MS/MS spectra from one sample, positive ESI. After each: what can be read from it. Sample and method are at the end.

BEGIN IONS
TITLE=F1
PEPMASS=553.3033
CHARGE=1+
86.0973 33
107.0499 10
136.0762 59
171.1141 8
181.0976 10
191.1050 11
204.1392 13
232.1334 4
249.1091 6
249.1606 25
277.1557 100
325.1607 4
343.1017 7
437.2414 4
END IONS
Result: The ion is C30H41N4O6+. It comes off at 3.0 min.
Peak assignments: 437.2414 = C21H33N4O6+; 277.1557 = C15H21N2O3+; 249.1606 = C14H21N2O2+; 249.1091 = C9H17N2O6+; 232.1334 = C14H18NO2+; 204.1392 = C13H18NO+; 181.0976 = C9H13N2O2+; 171.1141 = C8H15N2O2+; 136.0762 = C8H10NO+; 107.0499 = C7H7O+; 86.0973 = C5H12N+

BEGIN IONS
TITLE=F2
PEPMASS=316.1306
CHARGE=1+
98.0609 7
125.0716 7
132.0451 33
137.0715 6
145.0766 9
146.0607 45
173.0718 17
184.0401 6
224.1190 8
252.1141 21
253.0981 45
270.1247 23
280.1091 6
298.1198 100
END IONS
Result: Ion C16H18N3O4+, likely [M+H]+ of C16H17N3O4; structure open. It comes off at 2.6 min.
Possible structures for C16H17N3O4 [M+H]+ (probability): Asperochramide D, O=C1NC(CC2(O)C(=O)Nc3ccccc32)C(=O)N2CCCC12 0.34; O=C1C2CC3(O)c4cccc(O)c4NC3N2C(=O)C2CCCN12 (in silico) 0.03; not listed 0.63
Peak assignments: 298.1198 = C16H16N3O3+ loss of H2O; 280.1091 = C16H14N3O2+ loss of 2 H2O; 270.1247 = C15H16N3O2+ loss of CH2O2; 253.0981 = C15H13N2O2+ loss of CH5NO2; 252.1141 = C15H14N3O+ loss of CH2O2 + H2O; 224.1190 = C14H14N3+ loss of C2H4O4; 184.0401 = C11H6NO2+; 173.0718 = C10H9N2O+; 146.0607 = C9H8NO+; 145.0766 = C9H9N2+; 137.0715 = C7H9N2O+; 132.0451 = C8H6NO+; 125.0716 = C6H9N2O+; 98.0609 = C5H8NO+

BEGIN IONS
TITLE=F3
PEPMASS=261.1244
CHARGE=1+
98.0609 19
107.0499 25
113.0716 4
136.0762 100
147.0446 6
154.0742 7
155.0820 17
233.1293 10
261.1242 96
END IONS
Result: Level 2: cyclo(tyrosyl-prolyl) | C14H16N2O3 | [M+H]+ | O=C1C(Cc2ccc(O)cc2)N=C(O)C2CCCN12 Isomers are not excluded. It comes off at 2.6 min.
Peak assignments: 261.1242 = C14H17N2O3+ (precursor); 233.1293 = C13H17N2O2+ loss of CO; 155.0820 = C7H11N2O2+ (*C1N=C(O)C2CCCN2C1=O); 147.0446 = C9H7O2+; 136.0762 = C8H10NO+ tyrosine immonium; 113.0716 = C5H9N2O+; 107.0499 = C7H7O+ hydroxybenzyl; 98.0609 = C5H8NO+

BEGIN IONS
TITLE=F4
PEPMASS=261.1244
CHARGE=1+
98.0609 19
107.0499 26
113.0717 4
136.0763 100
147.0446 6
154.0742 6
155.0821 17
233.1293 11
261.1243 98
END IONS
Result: Level 2: cyclo(tyrosyl-prolyl) | C14H16N2O3 | [M+H]+ | O=C1C(Cc2ccc(O)cc2)N=C(O)C2CCCN12. It comes off at 2.7 min.
Peak assignments: 261.1243 = C14H17N2O3+ (precursor); 233.1293 = C13H17N2O2+ loss of CO; 155.0821 = C7H11N2O2+ (*C1N=C(O)C2CCCN2C1=O); 147.0446 = C9H7O2+; 136.0763 = C8H10NO+ tyrosine immonium; 113.0717 = C5H9N2O+; 107.0499 = C7H7O+ hydroxybenzyl; 98.0609 = C5H8NO+

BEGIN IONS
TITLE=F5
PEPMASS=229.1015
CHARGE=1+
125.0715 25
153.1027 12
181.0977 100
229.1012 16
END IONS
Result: The ion is C10H17N2O2S+. It comes off at 2.4 min.
Peak assignments: 229.1012 = C10H17N2O2S+ (precursor); 181.0977 = C9H13N2O2+ loss of CH4S; 153.1027 = C8H13N2O+ loss of C2H4OS; 125.0715 = C6H9N2O+

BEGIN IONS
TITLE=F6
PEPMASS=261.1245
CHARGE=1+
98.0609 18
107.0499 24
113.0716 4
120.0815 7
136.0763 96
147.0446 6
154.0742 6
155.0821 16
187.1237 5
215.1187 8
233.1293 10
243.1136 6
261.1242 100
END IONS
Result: Tentative: cyclo(tyrosyl-prolyl) (C14H16N2O3, [M+H]+), O=C1C(Cc2ccc(O)cc2)N=C(O)C2CCCN12, or a close isomer. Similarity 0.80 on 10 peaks. It comes off at 2.8 min.
Peak assignments: 261.1242 = C14H17N2O3+ (precursor); 233.1293 = C13H17N2O2+ loss of CO; 155.0821 = C7H11N2O2+; 147.0446 = C9H7O2+; 136.0763 = C8H10NO+; 113.0716 = C5H9N2O+; 107.0499 = C7H7O+; 98.0609 = C5H8NO+

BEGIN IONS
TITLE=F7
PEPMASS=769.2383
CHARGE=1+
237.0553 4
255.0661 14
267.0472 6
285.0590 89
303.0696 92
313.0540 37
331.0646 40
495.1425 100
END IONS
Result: No annotation. It comes off at 2.6 min.

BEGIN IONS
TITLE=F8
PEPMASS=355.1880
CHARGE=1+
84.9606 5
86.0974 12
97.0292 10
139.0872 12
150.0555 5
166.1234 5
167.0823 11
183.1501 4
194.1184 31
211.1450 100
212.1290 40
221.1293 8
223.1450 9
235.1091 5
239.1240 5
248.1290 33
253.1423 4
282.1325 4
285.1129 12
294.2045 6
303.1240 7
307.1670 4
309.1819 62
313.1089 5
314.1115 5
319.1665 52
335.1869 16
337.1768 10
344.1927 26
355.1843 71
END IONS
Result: No annotation. It comes off at 2.9 min.

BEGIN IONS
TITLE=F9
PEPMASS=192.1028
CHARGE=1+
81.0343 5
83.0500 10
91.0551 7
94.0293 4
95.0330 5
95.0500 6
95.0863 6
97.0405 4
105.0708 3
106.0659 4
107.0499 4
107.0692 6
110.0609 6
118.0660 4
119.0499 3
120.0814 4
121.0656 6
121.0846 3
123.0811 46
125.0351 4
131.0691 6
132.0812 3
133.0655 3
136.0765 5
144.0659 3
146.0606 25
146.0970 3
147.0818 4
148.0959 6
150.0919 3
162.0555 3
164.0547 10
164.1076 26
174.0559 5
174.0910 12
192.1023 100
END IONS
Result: The ion is C11H14NO2+. It comes off at 2.9 min.
Peak assignments: 192.1023 = C11H14NO2+ (precursor); 164.1076 = C10H14NO+ loss of CO; 162.0555 = C9H8NO2+ loss of C2H6; 150.0919 = C9H12NO+ loss of C2H2O; 147.0818 = C10H11O+ loss of CH3NO; 146.0970 = C10H12N+ loss of CH2O2; 146.0606 = C9H8NO+ loss of C2H6O; 136.0765 = C8H10NO+ loss of C3H4O; 133.0655 = C9H9O+ loss of C2H5NO; 132.0812 = C9H10N+ loss of C2H4O2; 123.0811 = C8H11O+ loss of C3H3NO; 121.0656 = C8H9O+ loss of C3H5NO; 120.0814 = C8H10N+ loss of C3H4O2; 119.0499 = C8H7O+ loss of C3H7NO; 118.0660 = C8H8N+ loss of C3H6O2; 110.0609 = C6H8NO+ loss of C5H6O; 107.0499 = C7H7O+ loss of C4H7NO; 106.0659 = C7H8N+ loss of C4H6O2; 105.0708 = C8H9+ loss of C3H5NO2; 95.0863 = C7H11+ loss of C4H3NO2; 95.0500 = C6H7O+ loss of C5H7NO; 94.0293 = C5H4NO+ loss of C6H10O; 91.0551 = C7H7+; 83.0500 = C5H7O+; 81.0343 = C5H5O+

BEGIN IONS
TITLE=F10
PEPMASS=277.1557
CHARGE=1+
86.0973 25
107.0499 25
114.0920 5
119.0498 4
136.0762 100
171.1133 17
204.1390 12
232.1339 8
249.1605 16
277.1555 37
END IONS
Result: Cyclo(Tyr-Leu), C15H20N2O3, [M+H]+, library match (level 2). SMILES CC(C)CC1NC(=O)C(Cc2ccc(O)cc2)NC1=O A positional isomer or stereoisomer could give the same spectrum. It comes off at 2.8 min.
Peak assignments: 277.1555 = C15H21N2O3+ (precursor); 249.1605 = C14H21N2O2+ loss of CO; 232.1339 = C14H18NO2+ loss of CH3NO; 204.1390 = C13H18NO+ loss of C2H3NO2; 171.1133 = C8H15N2O2+; 136.0762 = C8H10NO+; 119.0498 = C8H7O+; 114.0920 = C6H12NO+; 107.0499 = C7H7O+; 86.0973 = C5H12N+

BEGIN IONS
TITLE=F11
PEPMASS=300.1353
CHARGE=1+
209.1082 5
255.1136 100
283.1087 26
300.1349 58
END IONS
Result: Ion C16H18N3O3+, likely [M+H]+ of C16H17N3O3; structure open. It comes off at 2.7 min.
Possible structures for C16H17N3O3 [M+H]+ (probability): O=C1C2CC3(O)c4ccccc4NC3N2C(=O)C2CCCN12 0.50; O=C1C(CC23OC2Nc2ccccc23)N=C(O)C2CCCN12 (in silico) 0.04; not listed 0.46
Peak assignments: 300.1349 = C16H18N3O3+ (precursor); 283.1087 = C16H15N2O3+ loss of NH3; 255.1136 = C15H15N2O2+ loss of CH3NO; 209.1082 = C14H13N2+ loss of C2H5NO3

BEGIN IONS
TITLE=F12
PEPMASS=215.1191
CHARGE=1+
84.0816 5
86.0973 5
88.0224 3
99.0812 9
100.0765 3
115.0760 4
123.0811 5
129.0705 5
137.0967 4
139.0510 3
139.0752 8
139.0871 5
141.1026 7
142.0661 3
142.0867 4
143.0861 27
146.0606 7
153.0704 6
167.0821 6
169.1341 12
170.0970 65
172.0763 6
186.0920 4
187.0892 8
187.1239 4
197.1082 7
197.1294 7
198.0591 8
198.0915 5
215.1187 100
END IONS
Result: Tentative composition C13H15N2O+. It comes off at 2.7 min.
Peak assignments: 215.1187 = C13H15N2O+ (precursor); 198.0915 = C13H12NO+ loss of NH3; 197.1082 = C13H13N2+ loss of H2O; 187.1239 = C12H15N2+ loss of CO; 186.0920 = C12H12NO+ loss of CH3N; 172.0763 = C11H10NO+ loss of C2H5N; 170.0970 = C12H12N+ loss of CH3NO; 153.0704 = C12H9+ loss of CH6N2O; 146.0606 = C9H8NO+ loss of C4H7N; 143.0861 = C11H11+ loss of C2H4N2O; 142.0661 = C10H8N+ loss of C3H7NO; 139.0871 = C7H11N2O+ loss of C6H4; 137.0967 = C9H13O+ loss of C4H2N2; 129.0705 = C10H9+ loss of C3H6N2O; 123.0811 = C8H11O+ loss of C5H4N2; 100.0765 = C5H10NO+; 99.0812 = C6H11O+; 84.0816 = C5H10N+

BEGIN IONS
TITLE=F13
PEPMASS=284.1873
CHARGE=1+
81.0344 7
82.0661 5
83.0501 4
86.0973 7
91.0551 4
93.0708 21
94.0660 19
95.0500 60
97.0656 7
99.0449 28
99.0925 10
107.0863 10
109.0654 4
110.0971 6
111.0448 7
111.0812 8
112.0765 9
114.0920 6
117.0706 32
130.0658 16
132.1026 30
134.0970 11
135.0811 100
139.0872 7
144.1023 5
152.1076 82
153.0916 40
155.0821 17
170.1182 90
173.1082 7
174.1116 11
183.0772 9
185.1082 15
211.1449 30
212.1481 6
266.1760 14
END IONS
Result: The ion is C15H26NO4+. It comes off at 3.0 min.
Peak assignments: 266.1760 = C15H24NO3+ loss of H2O; 170.1182 = C9H16NO2+; 153.0916 = C9H13O2+; 152.1076 = C9H14NO+; 144.1023 = C7H14NO2+; 135.0811 = C9H11O+; 134.0970 = C9H12N+; 132.1026 = C6H14NO2+; 130.0658 = C9H8N+; 117.0706 = C9H9+; 114.0920 = C6H12NO+; 112.0765 = C6H10NO+; 111.0812 = C7H11O+; 111.0448 = C6H7O2+; 110.0971 = C7H12N+; 109.0654 = C7H9O+; 107.0863 = C8H11+; 99.0449 = C5H7O2+; 97.0656 = C6H9O+; 95.0500 = C6H7O+; 94.0660 = C6H8N+; 93.0708 = C7H9+; 91.0551 = C7H7+; 86.0973 = C5H12N+; 83.0501 = C5H7O+; 82.0661 = C5H8N+; 81.0344 = C5H5O+

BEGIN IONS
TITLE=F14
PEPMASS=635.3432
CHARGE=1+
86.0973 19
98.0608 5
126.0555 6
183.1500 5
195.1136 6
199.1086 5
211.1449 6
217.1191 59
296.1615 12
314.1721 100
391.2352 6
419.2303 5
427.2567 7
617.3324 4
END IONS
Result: Ion C30H47N6O9+, likely [M+H]+ of C30H46N6O9; structure open. It comes off at 3.0 min.
Possible structures for C30H46N6O9 [M+H]+ (probability): CC(C)CC(NC(=O)C1CCCN1C(=O)C1CCC(=O)N1)C(=O)N1CCCC1C(=O)N1CCCC1C(=O)NC(C(=O)O)C(C)O (in silico) 0.13; CCC(C)C(NC(=O)C1CCCN1C(=O)C1CCC(=O)N1)C(=O)N1CCCC1C(=O)N1CCCC1C(=O)NC(C(=O)O)C(C)O (in silico) 0.03; not listed 0.84
Peak assignments: 617.3324 = C30H45N6O8+ loss of H2O; 427.2567 = C20H35N4O6+; 314.1721 = C14H24N3O5+; 296.1615 = C14H22N3O4+; 217.1191 = C9H17N2O4+; 211.1449 = C11H19N2O2+; 199.1086 = C9H15N2O3+; 195.1136 = C10H15N2O2+; 183.1500 = C10H19N2O+; 126.0555 = C6H8NO2+; 98.0608 = C5H8NO+; 86.0973 = C5H12N+

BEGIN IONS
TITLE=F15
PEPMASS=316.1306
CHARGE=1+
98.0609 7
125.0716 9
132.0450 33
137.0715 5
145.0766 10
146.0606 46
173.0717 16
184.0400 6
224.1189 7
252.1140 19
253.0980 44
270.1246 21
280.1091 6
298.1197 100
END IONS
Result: Ion C16H18N3O4+, likely [M+H]+ of C16H17N3O4; structure open. It comes off at 2.8 min.
Possible structures for C16H17N3O4 [M+H]+ (probability): Asperochramide D, O=C1NC(CC2(O)C(=O)Nc3ccccc32)C(=O)N2CCCC12 0.34; O=C1C2CC3(O)c4cccc(O)c4NC3N2C(=O)C2CCCN12 (in silico) 0.03; not listed 0.63
Peak assignments: 298.1197 = C16H16N3O3+ loss of H2O; 280.1091 = C16H14N3O2+ loss of 2 H2O; 270.1246 = C15H16N3O2+ loss of CH2O2; 253.0980 = C15H13N2O2+ loss of CH5NO2; 252.1140 = C15H14N3O+ loss of CH2O2 + H2O; 224.1189 = C14H14N3+ loss of C2H4O4; 184.0400 = C11H6NO2+; 173.0717 = C10H9N2O+; 146.0606 = C9H8NO+; 145.0766 = C9H9N2+; 137.0715 = C7H9N2O+; 132.0450 = C8H6NO+; 125.0716 = C6H9N2O+; 98.0609 = C5H8NO+

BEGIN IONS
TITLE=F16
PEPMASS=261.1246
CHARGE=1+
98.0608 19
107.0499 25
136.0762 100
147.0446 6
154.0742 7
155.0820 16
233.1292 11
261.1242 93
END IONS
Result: C14H16N2O3, [M+H]+: cyclo(tyrosyl-prolyl) or an isomer (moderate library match). O=C1C(Cc2ccc(O)cc2)N=C(O)C2CCCN12. It comes off at 2.9 min.
Peak assignments: 261.1242 = C14H17N2O3+ (precursor); 233.1292 = C13H17N2O2+ loss of CO; 155.0820 = C7H11N2O2+; 147.0446 = C9H7O2+; 136.0762 = C8H10NO+; 107.0499 = C7H7O+; 98.0608 = C5H8NO+

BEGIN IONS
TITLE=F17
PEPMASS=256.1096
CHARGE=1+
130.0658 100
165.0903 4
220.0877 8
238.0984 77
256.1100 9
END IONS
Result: Ion C14H14N3O2+, likely [M+H]+ of C14H13N3O2; structure open. It comes off at 3.0 min.
Peak assignments: 256.1100 = C14H14N3O2+ (precursor); 238.0984 = C14H12N3O+ loss of H2O; 220.0877 = C14H10N3+ loss of 2 H2O; 130.0658 = C9H8N+

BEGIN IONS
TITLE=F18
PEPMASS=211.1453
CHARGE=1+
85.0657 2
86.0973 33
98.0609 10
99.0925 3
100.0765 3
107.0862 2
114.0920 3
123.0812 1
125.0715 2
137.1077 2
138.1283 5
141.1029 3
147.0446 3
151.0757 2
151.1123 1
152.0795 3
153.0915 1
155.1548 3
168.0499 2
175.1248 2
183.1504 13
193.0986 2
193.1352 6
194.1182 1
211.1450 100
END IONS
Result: Ion C11H19N2O2+, likely [M+H]+ of C11H18N2O2; structure open. It comes off at 2.7 min.
Peak assignments: 211.1450 = C11H19N2O2+ (precursor); 194.1182 = C11H16NO2+ loss of NH3; 193.1352 = C11H17N2O+ loss of H2O; 183.1504 = C10H19N2O+ loss of CO; 175.1248 = C11H15N2+ loss of 2 H2O; 155.1548 = C9H19N2+ loss of C2O2; 153.0915 = C9H13O2+ loss of C2H6N2; 151.1123 = C10H15O+ loss of CH4N2O; 151.0757 = C9H11O2+ loss of C2H8N2; 141.1029 = C7H13N2O+ loss of C4H6O; 138.1283 = C9H16N+ loss of C2H3NO2; 137.1077 = C8H13N2+ loss of C3H6O2; 125.0715 = C6H9N2O+ loss of C5H10O; 123.0812 = C8H11O+ loss of C3H8N2O; 114.0920 = C6H12NO+ loss of C5H7NO; 107.0862 = C8H11+; 100.0765 = C5H10NO+; 99.0925 = C5H11N2+; 98.0609 = C5H8NO+; 86.0973 = C5H12N+; 85.0657 = C5H9O+

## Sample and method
Listed for the study as a whole: Epicoccum, Bacillus
Instrument: Q Exactive
Preparation in this study: Crude extracts of 1 L cultures grown for 1 week; analysed on a Q Exactive mass spectrometer.
Study design: Crude extracts of fungal and bacterial strains isolated from citrus trees under high citrus greening (HLB) pressure were profiled by LC-MS. All strains inhibited Liberibacter crescens in vitro. The design has no replicated comparison groups.
This injection: material: crude extract of culture; time: 1 week
Project: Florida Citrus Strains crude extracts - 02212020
